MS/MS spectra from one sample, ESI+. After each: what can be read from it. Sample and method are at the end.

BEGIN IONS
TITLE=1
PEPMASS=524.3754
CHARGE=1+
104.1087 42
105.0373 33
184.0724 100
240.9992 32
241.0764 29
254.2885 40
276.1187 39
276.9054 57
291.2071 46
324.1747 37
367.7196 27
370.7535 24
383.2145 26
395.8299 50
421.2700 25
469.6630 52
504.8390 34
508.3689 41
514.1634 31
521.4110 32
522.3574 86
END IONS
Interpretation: Lipid: LPC 18:0 (C26H54NO7P, [M+H]+). Observed at 439 s.
Annotated peaks: m/z 421.2700 C21H42O6P+ | m/z 291.2071 C15H32O3P+ | m/z 184.0724 C5H15NO4P+ | m/z 104.1087 C5H14NO+

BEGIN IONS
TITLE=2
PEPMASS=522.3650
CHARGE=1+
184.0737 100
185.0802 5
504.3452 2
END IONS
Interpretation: Composition C26H53NO7P+; not identified further. Likely class: Glycerophospholipids. Observed at 365 s.
Annotated peaks: m/z 185.0802 C9H13O4+ | m/z 184.0737 C5H15NO4P+

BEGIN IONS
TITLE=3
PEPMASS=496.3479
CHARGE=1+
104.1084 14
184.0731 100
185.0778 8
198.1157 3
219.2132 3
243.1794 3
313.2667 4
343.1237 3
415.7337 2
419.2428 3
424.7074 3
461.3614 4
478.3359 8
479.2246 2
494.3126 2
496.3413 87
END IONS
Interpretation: Composition C24H51NO7P+; not identified further. Observed at 357 s.
Annotated peaks: m/z 496.3413 C24H51NO7P+ precursor | m/z 478.3359 C24H49NO6P+ (H2O lost) | m/z 184.0731 C5H15NO4P+ | m/z 104.1084 C5H14NO+

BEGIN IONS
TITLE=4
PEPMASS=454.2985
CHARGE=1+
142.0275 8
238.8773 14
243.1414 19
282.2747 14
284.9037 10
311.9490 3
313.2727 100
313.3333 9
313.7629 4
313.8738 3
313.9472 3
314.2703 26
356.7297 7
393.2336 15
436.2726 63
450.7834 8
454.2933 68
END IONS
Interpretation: Fragments are those of a lysophosphatidylethanolamine. Mass fits LPE 16:0, C21H44NO7P, as [M+H]+. Observed at 348 s.
Annotated peaks: m/z 454.2933 C21H45NO7P+ precursor | m/z 314.2703 C18H36NO3+ | m/z 313.2727 C19H37O3+ | m/z 243.1414 C16H19O2+

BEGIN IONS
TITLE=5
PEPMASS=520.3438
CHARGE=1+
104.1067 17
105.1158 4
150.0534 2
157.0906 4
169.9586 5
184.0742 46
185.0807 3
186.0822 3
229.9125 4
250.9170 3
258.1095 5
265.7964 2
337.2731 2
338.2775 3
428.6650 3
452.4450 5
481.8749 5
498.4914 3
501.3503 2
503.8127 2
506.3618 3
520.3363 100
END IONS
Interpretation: Level 3: LPC 18:2 | C26H50NO7P | [M+H]+. Observed at 349 s.
Annotated peaks: m/z 520.3363 C26H51NO7P+ precursor | m/z 337.2731 C21H37O3+ | m/z 258.1095 C8H21NO6P+ | m/z 185.0807 C9H13O4+ | m/z 184.0742 C5H15NO4P+ | m/z 104.1067 C5H14NO+

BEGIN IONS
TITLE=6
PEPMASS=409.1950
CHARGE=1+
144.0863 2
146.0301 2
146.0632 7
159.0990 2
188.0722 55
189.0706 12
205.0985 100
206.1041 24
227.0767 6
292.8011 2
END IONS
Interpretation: Composition C22H25N4O4+; not identified further. Observed at 56 s.
Annotated peaks: m/z 227.0767 C8H11N4O4+ | m/z 205.0985 C11H13N2O2+ | m/z 189.0706 C15H9+ | m/z 188.0722 C11H10NO2+

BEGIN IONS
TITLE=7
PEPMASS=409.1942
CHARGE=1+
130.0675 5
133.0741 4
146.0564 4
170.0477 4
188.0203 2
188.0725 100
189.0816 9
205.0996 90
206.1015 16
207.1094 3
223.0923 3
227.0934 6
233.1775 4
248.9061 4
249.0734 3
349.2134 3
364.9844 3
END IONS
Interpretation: Composition C22H25N4O4+; not identified further. Observed at 55 s.
Annotated peaks: m/z 227.0934 C12H11N4O+ | m/z 205.0996 C11H13N2O2+ | m/z 188.0725 C11H10NO2+ | m/z 130.0675 C9H8N+

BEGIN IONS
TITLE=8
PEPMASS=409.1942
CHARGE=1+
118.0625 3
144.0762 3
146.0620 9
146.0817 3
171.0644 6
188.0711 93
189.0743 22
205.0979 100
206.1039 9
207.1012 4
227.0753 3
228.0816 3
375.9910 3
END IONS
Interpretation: Composition C22H25N4O4+; not identified further. Likely class: Indoles and derivatives. Observed at 54 s.
Annotated peaks: m/z 205.0979 C11H13N2O2+ | m/z 188.0711 C11H10NO2+ | m/z 146.0620 C9H8NO+

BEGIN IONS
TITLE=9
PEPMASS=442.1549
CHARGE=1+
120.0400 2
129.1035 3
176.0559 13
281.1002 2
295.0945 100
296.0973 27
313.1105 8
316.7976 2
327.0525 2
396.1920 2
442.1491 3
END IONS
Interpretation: folic acid, Nc1nc(=O)c2nc(CNc3ccc(C(=O)NC(CCC(=O)O)C(=O)O)cc3)cnc2[nH]1; C19H19N7O6, [M+H]+. No standard was run. Observed at 126 s.
Structure candidates for C19H19N7O6 [M+H]+, most likely first: folic acid, Nc1nc(=O)c2nc(CNc3ccc(C(=O)NC(CCC(=O)O)C(=O)O)cc3)cnc2[nH]1 (0.96) | none of these (0.04)

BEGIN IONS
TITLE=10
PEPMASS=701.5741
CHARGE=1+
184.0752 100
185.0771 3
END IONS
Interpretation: C39H78N2O6P+; most likely C39H77N2O6P as [M+H]+. No structure assigned. Observed at 445 s.

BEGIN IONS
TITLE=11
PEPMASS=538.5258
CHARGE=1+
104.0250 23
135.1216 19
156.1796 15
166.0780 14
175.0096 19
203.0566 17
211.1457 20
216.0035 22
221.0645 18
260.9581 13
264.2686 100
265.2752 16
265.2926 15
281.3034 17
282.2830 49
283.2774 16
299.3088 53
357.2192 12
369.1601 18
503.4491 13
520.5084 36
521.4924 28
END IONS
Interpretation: ceramide; Cer 18:1;O2/16:0; C34H67NO3; [M+H]+. Observed at 574 s.
Annotated peaks: m/z 521.4924 C34H65O3+ (NH3 lost) | m/z 520.5084 C34H66NO2+ (H2O lost) | m/z 282.2830 C18H36NO+ | m/z 265.2926 C19H37+ | m/z 264.2686 C18H34N+

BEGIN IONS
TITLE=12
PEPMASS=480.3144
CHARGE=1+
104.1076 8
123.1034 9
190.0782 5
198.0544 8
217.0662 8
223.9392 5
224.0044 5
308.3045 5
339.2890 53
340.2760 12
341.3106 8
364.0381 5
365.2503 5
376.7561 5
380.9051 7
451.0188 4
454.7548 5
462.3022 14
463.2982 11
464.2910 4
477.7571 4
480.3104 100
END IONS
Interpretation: Level 3: LPE 18:1 | C23H46NO7P | [M+H]+. Observed at 358 s.
Annotated peaks: m/z 480.3104 C23H47NO7P+ precursor | m/z 462.3022 C23H45NO6P+ (H2O lost) | m/z 339.2890 C21H39O3+

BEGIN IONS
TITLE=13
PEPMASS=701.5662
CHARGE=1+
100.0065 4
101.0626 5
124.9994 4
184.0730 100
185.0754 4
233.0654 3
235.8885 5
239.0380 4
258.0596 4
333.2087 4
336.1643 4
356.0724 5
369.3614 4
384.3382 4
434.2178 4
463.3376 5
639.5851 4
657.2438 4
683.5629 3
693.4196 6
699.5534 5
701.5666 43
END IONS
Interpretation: Fragments are those of a sphingomyelin. Mass fits SM 34:2;O2, C39H77N2O6P, as [M+H]+. Observed at 472 s.
Annotated peaks: m/z 701.5666 C39H78N2O6P+ precursor | m/z 184.0730 C5H15NO4P+

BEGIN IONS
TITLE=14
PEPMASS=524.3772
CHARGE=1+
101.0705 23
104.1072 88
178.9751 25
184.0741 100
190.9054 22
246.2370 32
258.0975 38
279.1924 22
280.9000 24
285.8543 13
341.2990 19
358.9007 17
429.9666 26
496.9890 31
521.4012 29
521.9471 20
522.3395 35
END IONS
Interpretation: Lipid: LPC 18:0 (C26H54NO7P, [M+H]+). Branching and the place of the chain on the backbone are not determined. Observed at 440 s.
Annotated peaks: m/z 184.0741 C5H15NO4P+ | m/z 178.9751 C4H4O6P+ | m/z 104.1072 C5H14NO+

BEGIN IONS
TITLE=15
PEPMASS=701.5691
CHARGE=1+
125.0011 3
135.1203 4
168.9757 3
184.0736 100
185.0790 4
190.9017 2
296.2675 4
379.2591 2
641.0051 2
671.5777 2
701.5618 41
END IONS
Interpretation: C39H78N2O6P+; most likely C39H77N2O6P as [M+H]+. No structure assigned. Likely class: Sphingolipids. Observed at 437 s.
Annotated peaks: m/z 701.5618 C39H78N2O6P+ precursor | m/z 184.0736 C5H15NO4P+

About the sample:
Species: Homo sapiens
Acquired on: maXis
Preparation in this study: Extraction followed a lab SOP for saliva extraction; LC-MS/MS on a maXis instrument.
Study design: Cultures of human cells and their media were analysed by LC-MS on a maXis instrument.
Material: cell culture
Method: maXis
Dataset: Human cell cultures
